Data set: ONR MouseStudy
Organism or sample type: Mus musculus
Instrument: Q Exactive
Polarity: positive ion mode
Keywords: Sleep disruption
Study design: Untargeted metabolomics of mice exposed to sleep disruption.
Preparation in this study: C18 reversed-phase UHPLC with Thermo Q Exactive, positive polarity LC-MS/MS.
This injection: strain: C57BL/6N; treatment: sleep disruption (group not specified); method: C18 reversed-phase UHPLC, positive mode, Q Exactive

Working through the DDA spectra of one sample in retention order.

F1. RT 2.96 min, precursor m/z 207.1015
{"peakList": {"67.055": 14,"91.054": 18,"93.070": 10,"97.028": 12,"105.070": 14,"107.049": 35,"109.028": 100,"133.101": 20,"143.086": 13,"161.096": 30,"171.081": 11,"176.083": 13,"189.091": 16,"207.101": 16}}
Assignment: The ion is C12H15O3+. Estimated probability 1.00.
Assigned peaks: m/z 207.101 C12H15O3+ (precursor); m/z 189.091 C12H13O2+ loss of H2O; m/z 171.081 C12H11O+ loss of 2 H2O; m/z 161.096 C11H13O+ loss of CH2O2; m/z 143.086 C11H11+ loss of CH2O2 + H2O; m/z 109.028 C6H5O2+ loss of C6H10O; m/z 107.049 C7H7O+; m/z 105.070 C8H9+; m/z 97.028 C5H5O2+; m/z 93.070 C7H9+; m/z 91.054 C7H7+; m/z 67.055 C5H7+

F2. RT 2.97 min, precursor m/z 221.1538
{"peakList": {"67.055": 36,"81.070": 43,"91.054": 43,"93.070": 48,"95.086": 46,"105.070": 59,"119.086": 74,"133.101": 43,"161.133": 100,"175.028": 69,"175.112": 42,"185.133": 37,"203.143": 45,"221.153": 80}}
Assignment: The ion is C14H21O2+. Estimated probability 1.00.
Assigned peaks: m/z 221.153 C14H21O2+ (precursor); m/z 203.143 C14H19O+ loss of H2O; m/z 185.133 C14H17+ loss of 2 H2O; m/z 175.112 C12H15O+ loss of C2H6O; m/z 161.133 C12H17+ loss of C2H4O2; m/z 119.086 C9H11+; m/z 105.070 C8H9+; m/z 95.086 C7H11+; m/z 93.070 C7H9+; m/z 91.054 C7H7+; m/z 81.070 C6H9+; m/z 67.055 C5H7+

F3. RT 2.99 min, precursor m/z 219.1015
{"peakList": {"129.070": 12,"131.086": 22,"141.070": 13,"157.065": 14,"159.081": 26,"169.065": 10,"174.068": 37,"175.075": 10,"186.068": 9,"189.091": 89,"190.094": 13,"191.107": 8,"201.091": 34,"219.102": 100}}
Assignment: The ion is C13H15O3+. Estimated probability 1.00.
Assigned peaks: m/z 219.102 C13H15O3+ (precursor); m/z 201.091 C13H13O2+ loss of H2O; m/z 191.107 C12H15O2+ loss of CO; m/z 189.091 C12H13O2+ loss of CH2O; m/z 175.075 C11H11O2+ loss of C2H4O; m/z 169.065 C12H9O+ loss of CH6O2; m/z 159.081 C11H11O+ loss of C2H4O2; m/z 157.065 C11H9O+ loss of C2H6O2; m/z 141.070 C11H9+ loss of C2H6O3; m/z 131.086 C10H11+ loss of C3H4O3; m/z 129.070 C10H9+ loss of C3H6O3

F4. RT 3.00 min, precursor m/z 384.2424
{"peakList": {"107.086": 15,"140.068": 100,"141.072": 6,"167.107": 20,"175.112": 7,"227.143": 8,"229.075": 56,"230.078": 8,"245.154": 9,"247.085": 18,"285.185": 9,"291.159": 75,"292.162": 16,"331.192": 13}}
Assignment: No confident match or formula.

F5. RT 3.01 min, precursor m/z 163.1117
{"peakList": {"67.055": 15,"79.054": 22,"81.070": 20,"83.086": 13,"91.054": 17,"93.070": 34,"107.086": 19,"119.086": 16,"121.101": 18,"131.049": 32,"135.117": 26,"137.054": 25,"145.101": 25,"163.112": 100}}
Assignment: The ion is C11H15O+. Estimated probability 1.00.
Assigned peaks: m/z 163.112 C11H15O+ (precursor); m/z 145.101 C11H13+ loss of H2O; m/z 135.117 C10H15+ loss of CO; m/z 119.086 C9H11+ loss of C2H4O; m/z 107.086 C8H11+ loss of C3H4O; m/z 93.070 C7H9+ loss of C4H6O; m/z 91.054 C7H7+ loss of C4H8O; m/z 83.086 C6H11+ loss of C5H4O; m/z 81.070 C6H9+ loss of C5H6O; m/z 79.054 C6H7+ loss of C5H8O; m/z 67.055 C5H7+ loss of C6H8O

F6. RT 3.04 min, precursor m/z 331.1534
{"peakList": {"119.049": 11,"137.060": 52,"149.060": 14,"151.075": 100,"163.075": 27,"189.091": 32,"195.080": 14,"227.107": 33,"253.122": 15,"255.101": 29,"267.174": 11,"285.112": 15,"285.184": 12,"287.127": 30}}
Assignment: The ion is C19H23O5+. Estimated probability 1.00.
Assigned peaks: m/z 287.127 C17H19O4+ loss of C2H4O; m/z 285.112 C17H17O4+ loss of C2H6O; m/z 255.101 C16H15O3+ loss of C3H8O2; m/z 253.122 C17H17O2+ loss of C2H6O3; m/z 227.107 C15H15O2+; m/z 195.080 C14H11O+; m/z 189.091 C12H13O2+; m/z 163.075 C10H11O2+; m/z 151.075 C9H11O2+; m/z 149.060 C9H9O2+; m/z 137.060 C8H9O2+; m/z 119.049 C8H7O+

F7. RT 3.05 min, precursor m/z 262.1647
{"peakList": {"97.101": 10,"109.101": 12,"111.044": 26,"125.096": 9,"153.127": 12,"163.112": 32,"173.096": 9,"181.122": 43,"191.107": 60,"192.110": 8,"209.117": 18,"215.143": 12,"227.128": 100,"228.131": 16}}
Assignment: Likely formula C12H20O5 ([M+NH4]+, ion C12H24NO5+). Estimated probability 0.98.
Assigned peaks: m/z 227.128 C12H19O4+ loss of H2O + NH3; m/z 209.117 C12H17O3+ loss of 2 H2O + NH3; m/z 191.107 C12H15O2+ loss of H9NO3; m/z 181.122 C11H17O2+ loss of CH7NO3; m/z 173.096 C12H13O+ loss of H11NO4; m/z 163.112 C11H15O+ loss of CH9NO4; m/z 153.127 C10H17O+; m/z 125.096 C8H13O+; m/z 111.044 C6H7O2+; m/z 109.101 C8H13+; m/z 97.101 C7H13+
Possible structures for C12H20O5 [M+NH4]+ (probability): 4-Oxododecanedioic acid, O=C(O)CCCCCCCC(=O)CCC(=O)O: 30%; 6-Oxododecanedioic acid, O=C(O)CCCCCC(=O)CCCCC(=O)O: 4%; not listed: 66%

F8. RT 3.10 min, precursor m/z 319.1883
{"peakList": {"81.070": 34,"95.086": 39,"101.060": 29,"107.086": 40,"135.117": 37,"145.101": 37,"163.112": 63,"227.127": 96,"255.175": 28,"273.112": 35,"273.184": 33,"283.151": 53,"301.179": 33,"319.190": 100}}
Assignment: The ion is C19H27O4+. Estimated probability 1.00.
Assigned peaks: m/z 319.190 C19H27O4+ (precursor); m/z 301.179 C19H25O3+ loss of H2O; m/z 273.184 C18H25O2+ loss of CH2O2; m/z 255.175 C18H23O+ loss of CH2O2 + H2O; m/z 227.127 C12H19O4+ loss of C7H8; m/z 163.112 C11H15O+; m/z 145.101 C11H13+; m/z 135.117 C10H15+; m/z 107.086 C8H11+; m/z 101.060 C5H9O2+; m/z 95.086 C7H11+; m/z 81.070 C6H9+

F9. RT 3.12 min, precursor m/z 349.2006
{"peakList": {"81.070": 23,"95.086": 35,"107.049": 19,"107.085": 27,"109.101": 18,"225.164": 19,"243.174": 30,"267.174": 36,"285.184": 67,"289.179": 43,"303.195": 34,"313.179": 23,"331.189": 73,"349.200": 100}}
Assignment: The ion is C20H29O5+. Estimated probability 1.00.
Assigned peaks: m/z 349.200 C20H29O5+ (precursor); m/z 331.189 C20H27O4+ loss of H2O; m/z 313.179 C20H25O3+ loss of 2 H2O; m/z 303.195 C19H27O3+ loss of CH2O2; m/z 289.179 C18H25O3+ loss of C2H4O2; m/z 285.184 C19H25O2+ loss of CH2O2 + H2O; m/z 267.174 C19H23O+ loss of CH6O4; m/z 243.174 C17H23O+; m/z 225.164 C17H21+; m/z 109.101 C8H13+; m/z 107.085 C8H11+; m/z 107.049 C7H7O+; m/z 95.086 C7H11+; m/z 81.070 C6H9+

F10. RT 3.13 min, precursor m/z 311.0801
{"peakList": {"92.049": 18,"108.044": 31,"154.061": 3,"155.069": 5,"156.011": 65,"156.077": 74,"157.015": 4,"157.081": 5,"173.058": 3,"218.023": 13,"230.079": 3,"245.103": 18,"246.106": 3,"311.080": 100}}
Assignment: Neutral formula C12H14N4O4S ([M+H]+); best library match Sulfadimethoxine, SMILES COc1cc(NS(=O)(=O)c2ccc(N)cc2)nc(OC)n1. Ambiguous: Sulfadoxine (COc1ncnc(NS(=O)(=O)c2ccc(N)cc2)c1OC) fits too. Class: Benzenoids > Benzene and substituted derivatives.
Assigned peaks: m/z 311.080 C12H15N4O4S+ (precursor); m/z 245.103 C12H13N4O2+ loss of H2O2S; m/z 218.023 C6H8N3O4S+ loss of C6H7N; m/z 156.077 C6H10N3O2+; m/z 156.011 C6H6NO2S+; m/z 154.061 C6H8N3O2+; m/z 108.044 C6H6NO+; m/z 92.049 C6H6N+

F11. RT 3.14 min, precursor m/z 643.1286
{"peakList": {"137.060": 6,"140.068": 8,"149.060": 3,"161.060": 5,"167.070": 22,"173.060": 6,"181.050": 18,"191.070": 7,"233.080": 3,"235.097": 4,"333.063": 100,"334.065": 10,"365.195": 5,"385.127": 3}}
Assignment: No annotation.

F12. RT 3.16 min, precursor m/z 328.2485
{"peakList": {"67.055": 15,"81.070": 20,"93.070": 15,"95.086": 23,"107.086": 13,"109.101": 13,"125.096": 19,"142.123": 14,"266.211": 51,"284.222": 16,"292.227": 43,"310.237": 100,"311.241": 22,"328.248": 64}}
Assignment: The ion is C18H34NO4+. Estimated probability 1.00.
Assigned peaks: m/z 328.248 C18H34NO4+ (precursor); m/z 310.237 C18H32NO3+ loss of H2O; m/z 292.227 C18H30NO2+ loss of 2 H2O; m/z 284.222 C16H30NO3+ loss of C2H4O; m/z 266.211 C16H28NO2+ loss of C2H6O2; m/z 142.123 C8H16NO+; m/z 125.096 C8H13O+; m/z 109.101 C8H13+; m/z 107.086 C8H11+; m/z 95.086 C7H11+; m/z 93.070 C7H9+; m/z 81.070 C6H9+; m/z 67.055 C5H7+

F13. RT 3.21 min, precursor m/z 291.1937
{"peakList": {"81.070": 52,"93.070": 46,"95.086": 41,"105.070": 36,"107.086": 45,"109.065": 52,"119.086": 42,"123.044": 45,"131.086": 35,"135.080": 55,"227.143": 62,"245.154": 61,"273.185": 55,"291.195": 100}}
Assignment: The ion is C18H27O3+. Estimated probability 1.00.
Assigned peaks: m/z 291.195 C18H27O3+ (precursor); m/z 273.185 C18H25O2+ loss of H2O; m/z 245.154 C16H21O2+ loss of C2H6O; m/z 227.143 C16H19O+ loss of C2H8O2; m/z 135.080 C9H11O+; m/z 131.086 C10H11+; m/z 123.044 C7H7O2+; m/z 119.086 C9H11+; m/z 109.065 C7H9O+; m/z 107.086 C8H11+; m/z 105.070 C8H9+; m/z 95.086 C7H11+; m/z 93.070 C7H9+; m/z 81.070 C6H9+

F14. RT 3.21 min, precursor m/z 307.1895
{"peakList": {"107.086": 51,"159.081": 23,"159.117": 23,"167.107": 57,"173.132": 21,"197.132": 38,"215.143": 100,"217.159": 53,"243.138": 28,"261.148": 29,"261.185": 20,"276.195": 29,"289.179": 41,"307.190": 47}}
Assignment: The ion is C18H27O4+. Estimated probability 1.00.
Assigned peaks: m/z 307.190 C18H27O4+ (precursor); m/z 289.179 C18H25O3+ loss of H2O; m/z 261.185 C17H25O2+ loss of CH2O2; m/z 261.148 C16H21O3+ loss of C2H6O; m/z 243.138 C16H19O2+ loss of C2H8O2; m/z 217.159 C15H21O+ loss of C3H6O3; m/z 215.143 C15H19O+ loss of C3H8O3; m/z 197.132 C15H17+; m/z 173.132 C13H17+; m/z 167.107 C10H15O2+; m/z 159.117 C12H15+; m/z 159.081 C11H11O+; m/z 107.086 C8H11+

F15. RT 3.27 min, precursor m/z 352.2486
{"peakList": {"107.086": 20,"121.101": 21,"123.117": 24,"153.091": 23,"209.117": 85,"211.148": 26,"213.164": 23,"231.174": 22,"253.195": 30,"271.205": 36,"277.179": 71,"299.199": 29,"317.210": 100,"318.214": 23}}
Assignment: Likely formula C20H30O4 ([M+NH4]+, ion C20H34NO4+). Estimated probability 0.97.
Assigned peaks: m/z 317.210 C20H29O3+ loss of H2O + NH3; m/z 299.199 C20H27O2+ loss of 2 H2O + NH3; m/z 277.179 C17H25O3+ loss of C3H9NO; m/z 271.205 C19H27O+ loss of CH7NO3; m/z 253.195 C19H25+ loss of CH9NO4; m/z 231.174 C16H23O+; m/z 209.117 C12H17O3+; m/z 153.091 C9H13O2+; m/z 123.117 C9H15+; m/z 107.086 C8H11+

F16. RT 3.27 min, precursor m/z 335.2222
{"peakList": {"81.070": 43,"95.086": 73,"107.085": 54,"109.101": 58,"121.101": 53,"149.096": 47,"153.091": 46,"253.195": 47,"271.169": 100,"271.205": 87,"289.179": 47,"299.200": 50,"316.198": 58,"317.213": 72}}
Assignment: No annotation.

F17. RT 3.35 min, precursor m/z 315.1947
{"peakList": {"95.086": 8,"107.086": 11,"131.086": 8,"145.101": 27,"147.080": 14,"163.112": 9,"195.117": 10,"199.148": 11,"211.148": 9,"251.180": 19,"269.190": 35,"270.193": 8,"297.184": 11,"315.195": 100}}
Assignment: The ion is C20H27O3+. Estimated probability 1.00.
Assigned peaks: m/z 315.195 C20H27O3+ (precursor); m/z 297.184 C20H25O2+ loss of H2O; m/z 269.190 C19H25O+ loss of CH2O2; m/z 251.180 C19H23+ loss of CH2O2 + H2O; m/z 211.148 C16H19+; m/z 199.148 C15H19+; m/z 195.117 C15H15+; m/z 163.112 C11H15O+; m/z 147.080 C10H11O+; m/z 145.101 C11H13+; m/z 131.086 C10H11+; m/z 107.086 C8H11+; m/z 95.086 C7H11+

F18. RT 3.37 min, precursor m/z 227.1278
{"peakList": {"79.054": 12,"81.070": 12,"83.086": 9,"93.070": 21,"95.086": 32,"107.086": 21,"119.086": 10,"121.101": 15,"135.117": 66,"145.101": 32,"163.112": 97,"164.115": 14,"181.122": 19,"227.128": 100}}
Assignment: Level 3: related to the [M+H]+ ion of Dodecanedioic acid, O=C(O)CCCCCCCCCCC(=O)O, with -H4 (-4.0313 Da). Likely C12H18O4, observed as [M+H]+. The scaffold is a hypothesis.
Assigned peaks: m/z 227.128 C12H19O4+ (precursor); m/z 181.122 C11H17O2+ loss of CH2O2; m/z 163.112 C11H15O+ loss of CH2O2 + H2O; m/z 145.101 C11H13+ loss of CH6O4; m/z 135.117 C10H15+ loss of C2H4O4; m/z 119.086 C9H11+; m/z 107.086 C8H11+; m/z 95.086 C7H11+; m/z 93.070 C7H9+; m/z 83.086 C6H11+; m/z 81.070 C6H9+; m/z 79.054 C6H7+

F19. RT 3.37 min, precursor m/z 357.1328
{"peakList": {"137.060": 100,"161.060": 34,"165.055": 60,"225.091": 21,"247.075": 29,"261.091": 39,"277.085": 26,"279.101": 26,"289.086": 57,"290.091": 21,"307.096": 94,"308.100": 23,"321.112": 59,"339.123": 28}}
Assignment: The ion is C20H21O6+. Estimated probability 1.00.
Assigned peaks: m/z 339.123 C20H19O5+ loss of H2O; m/z 321.112 C20H17O4+ loss of 2 H2O; m/z 307.096 C19H15O4+ loss of CH6O2; m/z 289.086 C19H13O3+ loss of CH8O3; m/z 279.101 C18H15O3+ loss of C2H6O3; m/z 277.085 C18H13O3+ loss of C2H8O3; m/z 261.091 C18H13O2+ loss of C2H8O4; m/z 247.075 C17H11O2+; m/z 225.091 C15H13O2+; m/z 165.055 C9H9O3+; m/z 161.060 C10H9O2+; m/z 137.060 C8H9O2+

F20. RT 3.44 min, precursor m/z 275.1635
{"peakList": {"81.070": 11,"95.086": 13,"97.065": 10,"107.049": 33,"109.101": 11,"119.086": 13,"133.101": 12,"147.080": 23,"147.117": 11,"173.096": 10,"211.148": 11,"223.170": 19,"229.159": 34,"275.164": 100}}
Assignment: The ion is C17H23O3+. Estimated probability 1.00.
Assigned peaks: m/z 275.164 C17H23O3+ (precursor); m/z 229.159 C16H21O+ loss of CH2O2; m/z 211.148 C16H19+ loss of CH2O2 + H2O; m/z 173.096 C12H13O+; m/z 147.117 C11H15+; m/z 147.080 C10H11O+; m/z 119.086 C9H11+; m/z 109.101 C8H13+; m/z 107.049 C7H7O+; m/z 97.065 C6H9O+; m/z 95.086 C7H11+; m/z 81.070 C6H9+
